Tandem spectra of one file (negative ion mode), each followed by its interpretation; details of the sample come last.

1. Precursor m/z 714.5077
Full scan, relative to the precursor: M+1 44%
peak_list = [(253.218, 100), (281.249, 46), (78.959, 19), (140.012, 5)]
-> phosphatidylethanolamine; PE 16:1_18:1; C39H74NO8P; [M-H]-. Retention time: 173 s. CE 77.
Fragment ions: 281.249 = C18H33O2-; 253.218 = C16H29O2-; 140.012 = C2H7NO4P-; 78.959 = O3P-

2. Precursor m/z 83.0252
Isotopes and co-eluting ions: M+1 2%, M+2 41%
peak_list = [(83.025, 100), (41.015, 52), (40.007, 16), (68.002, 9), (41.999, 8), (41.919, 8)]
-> Likely formula C3H4N2O ([M-H]-, ion C3H3N2O-). Retention time: 173 s. CE 77.
Candidates for C3H4N2O [M-H]-, with the chance of each: N-cyanoacetamide, CC(=O)NC#N, p=0.43; none of these, p=0.57
Fragment ions: 83.025 = C3H3N2O- precursor; 68.002 = C2N2O-•; 41.999 = CNO-

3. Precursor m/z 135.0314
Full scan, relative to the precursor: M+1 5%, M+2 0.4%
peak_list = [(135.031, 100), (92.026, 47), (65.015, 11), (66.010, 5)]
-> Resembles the [M-H]- spectrum of 6-Mercaptopurine (Sc1ncnc2nc[nH]c12, m/z 151.0084); the precursor differs by +O -S. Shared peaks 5, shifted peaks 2. Likely C5H4N4O, observed as [M-H]-. Treat the relationship as a lead only. Retention time: 173 s. CE 77.
Fragment ions: 135.031 = C5H3N4O- precursor; 92.026 = C4H2N3-; 65.015 = C3HN2-

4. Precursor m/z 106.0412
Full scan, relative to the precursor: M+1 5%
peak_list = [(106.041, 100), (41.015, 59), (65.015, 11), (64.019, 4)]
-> Likely formula C5H5N3 ([M-H]-, ion C5H4N3-). Retention time: 175 s. CE 77.
Candidates for C5H5N3 [M-H]-, with the chance of each: 5-ethynyl-1H-imidazol-2-amine, C#Cc1cnc(N)[nH]1, p=0.11; CC(CC#N)=NC#N (in silico), p=0.04; none of these, p=0.85
Fragment ions: 106.041 = C5H4N3- precursor; 65.015 = C3HN2-; 64.019 = C4H2N-

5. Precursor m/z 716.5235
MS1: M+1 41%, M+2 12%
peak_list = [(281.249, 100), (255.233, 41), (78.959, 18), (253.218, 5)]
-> Level 3: PE 16:0_18:1 | C39H76NO8P | [M-H]-. Chain lengths come from the fragments; sn-positions and double-bond positions are open. Retention time: 176 s. CE 77.
Fragment ions: 281.249 = C18H33O2-; 255.233 = C16H31O2-; 253.218 = C16H29O2-; 78.959 = O3P-

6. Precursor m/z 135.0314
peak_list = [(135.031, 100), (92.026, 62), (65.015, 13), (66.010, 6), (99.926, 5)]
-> Ion formula C5H3N4O-; adduct and structure open. Retention time: 176 s. CE 77.
Fragment ions: 135.031 = C5H3N4O- precursor; 92.026 = C4H2N3-; 65.015 = C3HN2-

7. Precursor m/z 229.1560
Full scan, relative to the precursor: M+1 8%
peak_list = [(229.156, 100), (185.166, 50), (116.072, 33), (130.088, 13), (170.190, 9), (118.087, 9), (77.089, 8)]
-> Likely formula C11H22N2O3 ([M-H]-, ion C11H21N2O3-). Retention time: 176 s. CE 77.
Candidates for C11H22N2O3 [M-H]-, with the chance of each: Valylleucine, CC(C)CC(NC(=O)C(N)C(C)C)C(=O)O, p=0.24; ValylIsoleucine, CCC(C)C(NC(=O)C(N)C(C)C)C(=O)O, p=0.15; Leucylvaline, CC(C)CC(N)C(=O)NC(C(=O)O)C(C)C, p=0.03; none of these, p=0.58
Fragment ions: 229.156 = C11H21N2O3- precursor; 185.166 = C10H21N2O-; 130.088 = C6H12NO2-; 118.087 = C5H12NO2-; 116.072 = C5H10NO2-

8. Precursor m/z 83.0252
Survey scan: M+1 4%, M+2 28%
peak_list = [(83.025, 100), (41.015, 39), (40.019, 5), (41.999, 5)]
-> Likely formula C3H4N2O ([M-H]-, ion C3H3N2O-). Retention time: 176 s. CE 77.
Candidates for C3H4N2O [M-H]-, with the chance of each: N-cyanoacetamide, CC(=O)NC#N, p=0.24; none of these, p=0.76
Fragment ions: 83.025 = C3H3N2O- precursor; 41.999 = CNO-; 40.019 = C2H2N-

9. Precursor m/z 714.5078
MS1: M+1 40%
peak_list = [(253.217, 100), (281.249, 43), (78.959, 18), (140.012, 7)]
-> PE 16:1_18:1, C39H74NO8P, [M-H]-; phosphatidylethanolamine by its class-specific fragments. Chain lengths come from the fragments; sn-positions and double-bond positions are open. Retention time: 176 s. CE 77.
Fragment ions: 281.249 = C18H33O2-; 253.217 = C16H29O2-; 140.012 = C2H7NO4P-; 78.959 = O3P-

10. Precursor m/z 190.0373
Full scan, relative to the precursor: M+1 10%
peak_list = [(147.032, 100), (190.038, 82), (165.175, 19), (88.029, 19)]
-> Likely formula C7H5N5O2 ([M-H]-, ion C7H4N5O2-). Retention time: 176 s. CE 77.
Candidates for C7H5N5O2 [M-H]-, with the chance of each: 2-amino-4-oxo-1H-pteridine-6-carbaldehyde, Nc1nc(=O)c2nc(C=O)cnc2[nH]1, p=0.38; 2-amino-7-methylpteridine-4,6-dione, CC1=NC2=NC(N)=NC(=O)C2=NC1=O, p=0.03; none of these, p=0.59

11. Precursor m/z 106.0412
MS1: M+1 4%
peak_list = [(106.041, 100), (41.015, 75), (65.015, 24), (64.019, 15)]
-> Likely formula C5H5N3 ([M-H]-, ion C5H4N3-). Retention time: 178 s. CE 77.
Candidates for C5H5N3 [M-H]-, with the chance of each: 5-ethynyl-1H-imidazol-2-amine, C#Cc1cnc(N)[nH]1, p=0.11; CC(CC#N)=NC#N (in silico), p=0.04; none of these, p=0.85
Fragment ions: 106.041 = C5H4N3- precursor; 65.015 = C3HN2-; 64.019 = C4H2N-

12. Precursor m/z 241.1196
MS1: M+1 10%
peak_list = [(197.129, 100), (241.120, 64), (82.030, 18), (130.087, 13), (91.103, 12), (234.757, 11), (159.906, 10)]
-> Likely formula C11H18N2O4 ([M-H]-, ion C11H17N2O4-). Likely class: Carboxylic acids and derivatives. Retention time: 178 s. CE 77.
Candidates for C11H18N2O4 [M-H]-, with the chance of each: Pyroglutamylleucine, CC(C)CC(NC(=O)C1CCC(=O)N1)C(=O)O, p=0.41; PyroglutamylIsoleucine, CCC(C)C(NC(=O)C1CCC(=O)N1)C(=O)O, p=0.28; 2-[(5-oxopyrrolidine-2-carbonyl)amino]hexanoic acid, CCCCC(NC(=O)C1CCC(=O)N1)C(=O)O, p=0.05; none of these, p=0.26
Fragment ions: 241.120 = C11H17N2O4- precursor; 197.129 = C10H17N2O2-; 130.087 = C6H12NO2-; 82.030 = C4H4NO-

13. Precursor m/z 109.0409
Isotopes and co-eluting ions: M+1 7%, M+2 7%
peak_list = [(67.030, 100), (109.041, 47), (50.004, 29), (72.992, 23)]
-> Likely formula C5H6N2O ([M-H]-, ion C5H5N2O-). Retention time: 179 s. CE 77.
Candidates for C5H6N2O [M-H]-, with the chance of each: 1-Acetylimidazole, CC(=O)n1ccnc1, p=0.36; 1-imidazol-1-ylethenol, C=C(O)n1ccnc1, p=0.04; N-[(Z)-2-cyanoethenyl]acetamide, CC(=O)NC=CC#N, p=0.04; none of these, p=0.56
Fragment ions: 109.041 = C5H5N2O- precursor; 67.030 = C3H3N2-; 50.004 = C3N-

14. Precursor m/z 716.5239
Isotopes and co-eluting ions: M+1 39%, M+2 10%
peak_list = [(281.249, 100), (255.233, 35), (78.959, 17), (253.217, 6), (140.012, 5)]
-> Head-group and chain ions give phosphatidylethanolamine: PE 16:0_18:1, C39H76NO8P, [M-H]-. Chain lengths come from the fragments; sn-positions and double-bond positions are open. Retention time: 179 s. CE 77.
Fragment ions: 281.249 = C18H33O2-; 255.233 = C16H31O2-; 253.217 = C16H29O2-; 140.012 = C2H7NO4P-; 78.959 = O3P-

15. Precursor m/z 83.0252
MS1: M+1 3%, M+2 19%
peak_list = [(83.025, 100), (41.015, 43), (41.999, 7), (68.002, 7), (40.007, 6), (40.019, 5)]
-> Likely formula C3H4N2O ([M-H]-, ion C3H3N2O-). Retention time: 180 s. CE 77.
Candidates for C3H4N2O [M-H]-, with the chance of each: N-cyanoacetamide, CC(=O)NC#N, p=0.43; none of these, p=0.57
Fragment ions: 83.025 = C3H3N2O- precursor; 68.002 = C2N2O-•; 41.999 = CNO-; 40.019 = C2H2N-

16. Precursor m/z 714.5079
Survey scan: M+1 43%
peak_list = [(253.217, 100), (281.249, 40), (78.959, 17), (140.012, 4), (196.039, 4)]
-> phosphatidylethanolamine; PE 16:1_18:1; C39H74NO8P; [M-H]-. Retention time: 180 s. CE 77.
Fragment ions: 281.249 = C18H33O2-; 253.217 = C16H29O2-; 140.012 = C2H7NO4P-; 78.959 = O3P-

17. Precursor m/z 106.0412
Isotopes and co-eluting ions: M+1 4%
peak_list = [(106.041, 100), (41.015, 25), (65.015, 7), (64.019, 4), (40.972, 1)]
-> Likely formula C5H5N3 ([M-H]-, ion C5H4N3-). Retention time: 181 s. CE 77.
Candidates for C5H5N3 [M-H]-, with the chance of each: 5-ethynyl-1H-imidazol-2-amine, C#Cc1cnc(N)[nH]1, p=0.11; CC(CC#N)=NC#N (in silico), p=0.04; none of these, p=0.85
Fragment ions: 106.041 = C5H4N3- precursor; 65.015 = C3HN2-; 64.019 = C4H2N-

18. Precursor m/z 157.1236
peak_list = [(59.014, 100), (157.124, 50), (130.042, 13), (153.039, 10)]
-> Likely formula C9H18O2 ([M-H]-, ion C9H17O2-). Retention time: 181 s. CE 77.
Candidates for C9H18O2 [M-H]-, with the chance of each: Heptyl acetate, CCCCCCCOC(C)=O, p=0.29; none of these, p=0.71
Fragment ions: 157.124 = C9H17O2- precursor; 59.014 = C2H3O2-

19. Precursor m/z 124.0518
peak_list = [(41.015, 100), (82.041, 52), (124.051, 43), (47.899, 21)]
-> Likely formula C5H7N3O ([M-H]-, ion C5H6N3O-). Retention time: 181 s. CE 77.
Fragment ions: 124.051 = C5H6N3O- precursor; 82.041 = C3H4N3-

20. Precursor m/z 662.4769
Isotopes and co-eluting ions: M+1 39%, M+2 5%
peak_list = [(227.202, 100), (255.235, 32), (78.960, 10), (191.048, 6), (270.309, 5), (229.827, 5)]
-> Likely formula C35H70NO8P ([M-H]-, ion C35H69NO8P-). Likely class: Glycerophospholipids. Retention time: 181 s. CE 77.
Fragment ions: 227.202 = C14H27O2-; 191.048 = C7H12O4P-; 78.960 = O3P-

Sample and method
Organism or sample type: Escherichia coli
Instrument: Thermo Orbitrap Exploris 240
Preparation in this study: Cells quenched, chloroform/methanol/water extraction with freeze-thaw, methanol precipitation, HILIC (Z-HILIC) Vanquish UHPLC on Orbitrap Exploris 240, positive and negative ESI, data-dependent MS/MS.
Sample metadata: material: bacterial cell pellet; time: 4 h; dose: 4x MIC; strain: clinical isolate
Title: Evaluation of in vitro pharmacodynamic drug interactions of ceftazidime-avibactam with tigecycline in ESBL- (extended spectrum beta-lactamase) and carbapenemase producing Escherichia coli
